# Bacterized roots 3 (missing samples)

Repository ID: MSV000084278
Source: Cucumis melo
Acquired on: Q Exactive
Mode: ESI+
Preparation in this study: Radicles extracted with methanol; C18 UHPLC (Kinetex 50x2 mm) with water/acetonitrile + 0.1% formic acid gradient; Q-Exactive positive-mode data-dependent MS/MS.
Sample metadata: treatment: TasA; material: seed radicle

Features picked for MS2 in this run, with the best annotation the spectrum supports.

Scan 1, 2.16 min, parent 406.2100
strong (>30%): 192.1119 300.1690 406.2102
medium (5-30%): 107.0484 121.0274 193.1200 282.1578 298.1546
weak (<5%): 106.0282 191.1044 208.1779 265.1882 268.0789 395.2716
Likely formula C24H27N3O3 ([M+H]+, ion C24H28N3O3+).
Ranked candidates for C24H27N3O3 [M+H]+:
49% Oc1ccccc1CN1CN(Cc2ccccc2O)CN(Cc2ccccc2O)C1
51% none of these
Annotated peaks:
406.2102 C24H28N3O3+ (precursor)
300.1690 C17H22N3O2+
298.1546 C19H22O3+•
282.1578 C17H20N3O+
193.1200 C10H15N3O+•
192.1119 C10H14N3O+
121.0274 C7H5O2+
107.0484 C7H7O+

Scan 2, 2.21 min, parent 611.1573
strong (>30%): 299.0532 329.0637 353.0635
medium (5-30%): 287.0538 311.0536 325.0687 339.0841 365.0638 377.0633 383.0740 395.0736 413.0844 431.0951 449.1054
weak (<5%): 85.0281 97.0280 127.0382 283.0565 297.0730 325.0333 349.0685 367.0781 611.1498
The ion is C27H31O16+.
Annotated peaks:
611.1498 C27H31O16+ (precursor)
449.1054 C21H21O11+
431.0951 C21H19O10+
413.0844 C21H17O9+
383.0740 C20H15O8+
367.0781 C20H15O7+
353.0635 C19H13O7+
339.0841 C19H15O6+
329.0637 C17H13O7+
325.0687 C18H13O6+
311.0536 C17H11O6+
299.0532 C16H11O6+
287.0538 C15H11O6+
85.0281 C4H5O2+

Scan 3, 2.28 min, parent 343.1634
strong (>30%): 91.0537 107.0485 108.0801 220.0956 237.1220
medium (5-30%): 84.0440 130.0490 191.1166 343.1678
Likely formula C19H22N2O4 ([M+H]+, ion C19H23N2O4+). Likely class: Carboxylic acids and derivatives.
Ranked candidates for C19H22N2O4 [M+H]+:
13% O=C(CCC(NCc1ccccc1O)C(=O)O)NCc1ccccc1 (in silico)
87% none of these
Annotated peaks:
237.1220 C12H17N2O3+
220.0956 C12H14NO3+
191.1166 C11H15N2O+
130.0490 C5H8NO3+
108.0801 C7H10N+
107.0485 C7H7O+
91.0537 C7H7+
84.0440 C4H6NO+

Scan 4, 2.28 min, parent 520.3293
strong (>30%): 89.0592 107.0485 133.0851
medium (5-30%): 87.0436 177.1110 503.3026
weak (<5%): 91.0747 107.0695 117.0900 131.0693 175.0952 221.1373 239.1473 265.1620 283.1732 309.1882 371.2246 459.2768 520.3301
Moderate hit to undecaethylene glycol, C(COCCOCCOCCOCCOCCOCCOCCOCCO)OCCOCCO; C22H46O12 as [M+NH4]+. The formula is firmer than the structure.
Annotated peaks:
520.3301 C22H50NO12+ (precursor)
503.3026 C22H47O12+ (NH3 lost)
221.1373 C10H21O5+
177.1110 C8H17O4+
175.0952 C8H15O4+
133.0851 C6H13O3+
131.0693 C6H11O3+
89.0592 C4H9O2+
87.0436 C4H7O2+

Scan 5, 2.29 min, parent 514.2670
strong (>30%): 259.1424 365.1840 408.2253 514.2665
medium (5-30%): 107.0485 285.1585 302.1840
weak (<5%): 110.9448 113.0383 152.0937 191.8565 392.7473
Likely formula C31H35N3O4 ([M+H]+, ion C31H36N3O4+).
Annotated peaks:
514.2665 C31H36N3O4+ (precursor)
408.2253 C24H30N3O3+
365.1840 C22H25N2O3+
302.1840 C17H24N3O2+
285.1585 C17H21N2O2+
259.1424 C15H19N2O2+
107.0485 C7H7O+

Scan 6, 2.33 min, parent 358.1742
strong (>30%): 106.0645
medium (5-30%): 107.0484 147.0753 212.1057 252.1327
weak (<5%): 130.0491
Likely formula C19H23N3O4 ([M+H]+, ion C19H24N3O4+).
Ranked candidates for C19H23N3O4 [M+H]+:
13% NC(CCC(=O)NCc1ccc(NCc2ccccc2O)cc1)C(=O)O (in silico)
3% NC(=O)CCC(NCc1ccc(NCc2ccccc2O)cc1)C(=O)O (in silico)
84% none of these
Annotated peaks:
252.1327 C12H18N3O3+
212.1057 C14H14NO+
147.0753 C5H11N2O3+
107.0484 C7H7O+
106.0645 C7H8N+

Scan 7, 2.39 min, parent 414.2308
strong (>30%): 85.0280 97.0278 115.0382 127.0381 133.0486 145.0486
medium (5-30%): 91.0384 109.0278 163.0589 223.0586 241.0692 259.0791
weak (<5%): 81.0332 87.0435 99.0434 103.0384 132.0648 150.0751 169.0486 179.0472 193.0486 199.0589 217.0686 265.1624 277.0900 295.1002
Likely formula C17H32O10 ([M+NH4]+, ion C17H36NO10+).
Ranked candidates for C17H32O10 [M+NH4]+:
42% hexyl 6-O-pentopyranosylhexopyranoside, CCCCCCOC1OC(COC2OCC(O)C(O)C2O)C(O)C(O)C1O
9% 1-Hexanol arabinosylglucoside, CCCCCCOC1OC(COC2OC(CO)C(O)C2O)C(O)C(O)C1O
49% none of these
Annotated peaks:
265.1624 C12H25O6+
223.0586 C11H11O5+
163.0589 C6H11O5+
145.0486 C6H9O4+
133.0486 C5H9O4+
127.0381 C6H7O3+
115.0382 C5H7O3+
109.0278 C6H5O2+
99.0434 C5H7O2+
97.0278 C5H5O2+
91.0384 C3H7O3+
85.0280 C4H5O2+

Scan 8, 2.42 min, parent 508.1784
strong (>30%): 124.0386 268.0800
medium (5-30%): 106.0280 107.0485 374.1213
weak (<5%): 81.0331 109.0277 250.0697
Tentative composition C24H30NO11+.
Annotated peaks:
374.1213 C19H20NO7+
268.0800 C12H14NO6+
124.0386 C6H6NO2+
107.0485 C7H7O+
106.0280 C6H4NO+

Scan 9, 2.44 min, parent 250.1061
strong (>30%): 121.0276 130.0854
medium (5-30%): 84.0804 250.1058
Likely formula C13H15NO4 ([M+H]+, ion C13H16NO4+).
Ranked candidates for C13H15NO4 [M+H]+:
12% 1-(4-hydroxybenzoyl)piperidine-2-carboxylic acid, O=C(O)C1CCCCN1C(=O)c1ccc(O)cc1
5% 1-(4-hydroxybenzoyl)-2-methylpyrrolidine-2-carboxylic acid, CC1(C(=O)O)CCCN1C(=O)c1ccc(O)cc1
83% none of these
Annotated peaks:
250.1058 C13H16NO4+ (precursor)
130.0854 C6H12NO2+
121.0276 C7H5O2+
84.0804 C5H10N+

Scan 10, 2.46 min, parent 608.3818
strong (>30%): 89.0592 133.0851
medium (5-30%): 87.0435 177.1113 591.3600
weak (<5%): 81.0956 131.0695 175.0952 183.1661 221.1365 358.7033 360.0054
HO-PEG13-OH, OCCOCCOCCOCCOCCOCCOCCOCCOCCOCCOCCOCCOCCO; C26H54O14, [M+NH4]+. No standard was run. Likely class: Organooxygen compounds.
Ranked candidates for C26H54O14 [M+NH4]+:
97% HO-PEG13-OH, OCCOCCOCCOCCOCCOCCOCCOCCOCCOCCOCCOCCOCCO
3% none of these
Annotated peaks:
177.1113 C8H17O4+ (*CCOCCOCCOCCO)
175.0952 C8H15O4+
133.0851 C6H13O3+ (*CCOCCOCCO)
131.0695 C6H11O3+
89.0592 C4H9O2+ (*CCOCCO)
87.0435 C4H7O2+

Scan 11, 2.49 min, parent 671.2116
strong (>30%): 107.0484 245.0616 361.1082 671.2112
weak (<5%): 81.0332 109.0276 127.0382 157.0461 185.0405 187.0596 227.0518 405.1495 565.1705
Likely formula C28H40O17 ([M+Na]+, ion C28H40NaO17+).
Annotated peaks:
671.2112 C28H40NaO17+ (precursor)
565.1705 C21H34NaO16+
361.1082 C13H22NaO10+
245.0616 C8H14NaO7+
107.0484 C7H7O+

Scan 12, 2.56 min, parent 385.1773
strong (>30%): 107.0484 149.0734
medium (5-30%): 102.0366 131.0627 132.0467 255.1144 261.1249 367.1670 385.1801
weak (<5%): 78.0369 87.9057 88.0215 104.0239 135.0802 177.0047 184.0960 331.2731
Likely formula C18H28N2O5S ([M+H]+, ion C18H29N2O5S+).
Annotated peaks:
385.1801 C18H29N2O5S+ (precursor)
367.1670 C18H27N2O4S+ (H2O lost)
261.1249 C11H21N2O3S+
255.1144 C12H19N2O2S+
149.0734 C5H13N2OS+
132.0467 C5H10NOS+
131.0627 C5H11N2S+
107.0484 C7H7O+
102.0366 C4H8NS+

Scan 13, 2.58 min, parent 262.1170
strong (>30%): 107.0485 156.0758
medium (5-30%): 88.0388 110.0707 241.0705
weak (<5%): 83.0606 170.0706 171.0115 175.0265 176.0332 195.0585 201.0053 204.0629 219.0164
Likely formula C13H15N3O3 ([M+H]+, ion C13H16N3O3+).
Annotated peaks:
156.0758 C6H10N3O2+
110.0707 C5H8N3+
107.0485 C7H7O+
88.0388 C3H6NO2+

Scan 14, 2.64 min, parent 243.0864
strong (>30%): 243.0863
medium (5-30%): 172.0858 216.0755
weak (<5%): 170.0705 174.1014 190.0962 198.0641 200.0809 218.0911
Putatively lumichrome (C12H10N4O2, [M+H]+): Cc1cc2nc3nc(O)nc(O)c3nc2cc1C.
Annotated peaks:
243.0863 C12H11N4O2+ (precursor)
216.0755 C11H10N3O2+ (HCN lost)
200.0809 C11H10N3O+ (HNCO lost)
198.0641 C11H8N3O+ (CH3NO lost)
172.0858 C10H10N3+ (C2HNO2 lost)

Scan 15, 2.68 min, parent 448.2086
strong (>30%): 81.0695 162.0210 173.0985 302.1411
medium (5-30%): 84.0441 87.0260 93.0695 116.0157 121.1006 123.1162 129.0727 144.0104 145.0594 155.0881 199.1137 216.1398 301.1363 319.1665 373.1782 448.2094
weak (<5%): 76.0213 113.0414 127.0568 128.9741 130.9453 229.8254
Likely formula C19H33N3O7S ([M+H]+, ion C19H34N3O7S+).
Ranked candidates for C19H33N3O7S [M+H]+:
43% CCCCCCC(CC=O)SCC(NC(=O)CCC(N)C(=O)O)C(=O)NCC(=O)O
57% none of these
Annotated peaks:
448.2094 C19H34N3O7S+ (precursor)
373.1782 C17H29N2O5S+ (C2H5NO2 lost)
319.1665 C14H27N2O4S+
302.1411 C14H24NO4S+
216.1398 C11H22NOS+
199.1137 C11H19OS+
173.0985 C9H17OS+
162.0210 C5H8NO3S+
155.0881 C9H15S+
145.0594 C5H9N2O3+
144.0104 C5H6NO2S+
129.0727 C7H13S+
127.0568 C7H11S+
123.1162 C9H15+
121.1006 C9H13+
116.0157 C4H6NOS+
113.0414 C6H9S+
93.0695 C7H9+
87.0260 C4H7S+
84.0441 C4H6NO+
81.0695 C6H9+

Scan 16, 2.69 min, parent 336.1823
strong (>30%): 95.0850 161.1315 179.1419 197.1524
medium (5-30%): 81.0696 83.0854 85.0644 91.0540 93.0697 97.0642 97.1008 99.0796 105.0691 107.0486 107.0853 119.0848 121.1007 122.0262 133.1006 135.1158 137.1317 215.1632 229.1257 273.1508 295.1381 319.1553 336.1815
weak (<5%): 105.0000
The ion is C15H30NO5S+.
Annotated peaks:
336.1815 C15H30NO5S+ (precursor)
319.1553 C15H27O5S+ (NH3 lost)
273.1508 C14H25O3S+ (CH5NO2 lost)
215.1632 C12H23O3+
197.1524 C12H21O2+
179.1419 C12H19O+
161.1315 C12H17+
137.1317 C10H17+
135.1158 C10H15+
133.1006 C10H13+
122.0262 C3H8NO2S+
121.1007 C9H13+
119.0848 C9H11+
107.0853 C8H11+
107.0486 C7H7O+
105.0691 C8H9+
105.0000 C3H5O2S+
99.0796 C6H11O+
97.1008 C7H13+
97.0642 C6H9O+
95.0850 C7H11+
93.0697 C7H9+
91.0540 C7H7+
85.0644 C5H9O+
83.0854 C6H11+
81.0696 C6H9+

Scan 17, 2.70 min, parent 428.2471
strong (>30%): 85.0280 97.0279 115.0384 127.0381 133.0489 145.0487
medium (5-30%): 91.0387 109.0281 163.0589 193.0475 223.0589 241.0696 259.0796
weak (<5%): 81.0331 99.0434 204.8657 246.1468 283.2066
Likely formula C18H34O10 ([M+NH4]+, ion C18H38NO10+). Likely class: Fatty Acyls.
Annotated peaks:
223.0589 C11H11O5+
193.0475 C10H9O4+
163.0589 C6H11O5+
145.0487 C6H9O4+
133.0489 C5H9O4+
127.0381 C6H7O3+
115.0384 C5H7O3+
109.0281 C6H5O2+
99.0434 C5H7O2+
97.0279 C5H5O2+
91.0387 C3H7O3+
85.0280 C4H5O2+

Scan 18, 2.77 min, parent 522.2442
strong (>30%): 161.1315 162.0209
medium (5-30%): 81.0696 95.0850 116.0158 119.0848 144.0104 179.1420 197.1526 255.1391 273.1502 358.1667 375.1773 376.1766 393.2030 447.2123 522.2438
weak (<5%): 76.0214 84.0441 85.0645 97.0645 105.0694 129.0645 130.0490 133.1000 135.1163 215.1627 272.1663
Likely formula C22H39N3O9S ([M+H]+, ion C22H40N3O9S+).
Ranked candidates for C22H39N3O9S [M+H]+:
17% NC(CCC(=O)NC(CSC(CCCCCCCCCO)CC(=O)O)C(=O)NCC(=O)O)C(=O)O (in silico)
83% none of these
Annotated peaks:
522.2438 C22H40N3O9S+ (precursor)
447.2123 C20H35N2O7S+ (C2H5NO2 lost)
393.2030 C17H33N2O6S+
376.1766 C17H30NO6S+
358.1667 C17H28NO5S+
273.1502 C14H25O3S+
272.1663 C14H26NO2S+
255.1391 C14H23O2S+
197.1526 C12H21O2+
179.1420 C12H19O+
162.0209 C5H8NO3S+
161.1315 C12H17+
144.0104 C5H6NO2S+
133.1000 C10H13+
119.0848 C9H11+
116.0158 C4H6NOS+
105.0694 C8H9+
95.0850 C7H11+
81.0696 C6H9+

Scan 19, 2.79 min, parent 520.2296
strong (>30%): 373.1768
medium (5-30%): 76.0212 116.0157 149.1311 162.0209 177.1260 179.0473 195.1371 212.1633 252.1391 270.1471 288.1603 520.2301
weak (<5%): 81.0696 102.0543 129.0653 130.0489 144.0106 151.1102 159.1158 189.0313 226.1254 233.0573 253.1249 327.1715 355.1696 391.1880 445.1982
Likely formula C22H37N3O9S ([M+H]+, ion C22H38N3O9S+). Likely class: Carboxylic acids and derivatives.
Annotated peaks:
520.2301 C22H38N3O9S+ (precursor)
373.1768 C17H29N2O5S+
288.1603 C14H26NO3S+
212.1633 C12H22NO2+
195.1371 C12H19O2+
177.1260 C12H17O+
162.0209 C5H8NO3S+
149.1311 C11H17+
144.0106 C5H6NO2S+
116.0157 C4H6NOS+
102.0543 C4H8NO2+
81.0696 C6H9+
76.0212 C2H6NS+

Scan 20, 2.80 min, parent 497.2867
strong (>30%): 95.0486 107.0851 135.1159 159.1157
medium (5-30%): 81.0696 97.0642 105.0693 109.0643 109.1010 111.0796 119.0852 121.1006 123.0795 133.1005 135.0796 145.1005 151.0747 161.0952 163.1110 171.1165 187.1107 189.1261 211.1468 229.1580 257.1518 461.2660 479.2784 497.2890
The ion is C30H41O6+.
Ranked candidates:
10% Cucurbitacin I, CC(C)(O)C=CC(=O)C(C)(O)C1C(O)CC2(C)C3CC=C4C(C=C(O)C(=O)C4(C)C)C3(C)C(=O)CC12C as [M+H-H2O]+
9% Laulimalide, C=C1CC(C)CC2CC=CC(CC=CC(=O)OC(C(O)C=CC3CC(C)=CCO3)CC3OC3C(O)C1)O2 as [M+H-H2O]+
5% 25-deacetylcucurbitacin A, CC(C)(O)C=CC(=O)C(C)(O)C1C(O)CC2(C)C3CC=C4C(CC(O)C(=O)C4(C)C)C3(CO)C(=O)CC12C as [M+H-2H2O]+
3% C=C1CC(O)C=CCC(C(O)C=CC2CC(C)=CCO2)OC(=O)C#CCC2C=CCC(CC(C)C1)O2 as [M+H]+
73% none of these
Annotated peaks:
497.2890 C30H41O6+ (precursor)
461.2660 C30H37O4+ (2 H2O lost)
257.1518 C17H21O2+
229.1580 C16H21O+
211.1468 C16H19+
189.1261 C13H17O+
187.1107 C13H15O+
171.1165 C13H15+
163.1110 C11H15O+
161.0952 C11H13O+
159.1157 C12H15+
151.0747 C9H11O2+
145.1005 C11H13+
135.1159 C10H15+
135.0796 C9H11O+
133.1005 C10H13+
123.0795 C8H11O+
121.1006 C9H13+
119.0852 C9H11+
111.0796 C7H11O+
109.1010 C8H13+
109.0643 C7H9O+
107.0851 C8H11+
105.0693 C8H9+
97.0642 C6H9O+
95.0486 C6H7O+
81.0696 C6H9+

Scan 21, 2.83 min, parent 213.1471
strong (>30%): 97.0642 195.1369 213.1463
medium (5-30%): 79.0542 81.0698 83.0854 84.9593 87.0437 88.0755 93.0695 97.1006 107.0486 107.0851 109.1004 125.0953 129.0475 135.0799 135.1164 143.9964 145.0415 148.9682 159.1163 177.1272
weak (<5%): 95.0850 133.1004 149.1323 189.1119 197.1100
The ion is C12H21O3+.
Annotated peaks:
213.1463 C12H21O3+ (precursor)
195.1369 C12H19O2+ (H2O lost)
177.1272 C12H17O+ (2 H2O lost)
159.1163 C12H15+ (3 H2O lost)
149.1323 C11H17+ (CH2O2 + H2O lost)
135.1164 C10H15+ (C2H6O3 lost)
135.0799 C9H11O+ (C3H10O2 lost)
133.1004 C10H13+ (C2H8O3 lost)
125.0953 C8H13O+ (C4H8O2 lost)
109.1004 C8H13+
107.0851 C8H11+
107.0486 C7H7O+
97.1006 C7H13+
97.0642 C6H9O+
95.0850 C7H11+
93.0695 C7H9+
87.0437 C4H7O2+
83.0854 C6H11+
81.0698 C6H9+
79.0542 C6H7+

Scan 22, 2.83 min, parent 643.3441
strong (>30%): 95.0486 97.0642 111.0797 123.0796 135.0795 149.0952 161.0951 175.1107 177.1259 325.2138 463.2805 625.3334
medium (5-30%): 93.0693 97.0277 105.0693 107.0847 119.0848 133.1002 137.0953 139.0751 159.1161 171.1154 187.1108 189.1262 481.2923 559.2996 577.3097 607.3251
The ion is C36H51O10+.
Annotated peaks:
625.3334 C36H49O9+ (H2O lost)
481.2923 C30H41O5+
463.2805 C30H39O4+
325.2138 C22H29O2+
189.1262 C13H17O+
187.1108 C13H15O+
177.1259 C12H17O+
175.1107 C12H15O+
171.1154 C13H15+
161.0951 C11H13O+
159.1161 C12H15+
149.0952 C10H13O+
139.0751 C8H11O2+
137.0953 C9H13O+
135.0795 C9H11O+
133.1002 C10H13+
123.0796 C8H11O+
119.0848 C9H11+
111.0797 C7H11O+
107.0847 C8H11+
105.0693 C8H9+
97.0642 C6H9O+
97.0277 C5H5O2+
95.0486 C6H7O+
93.0693 C7H9+
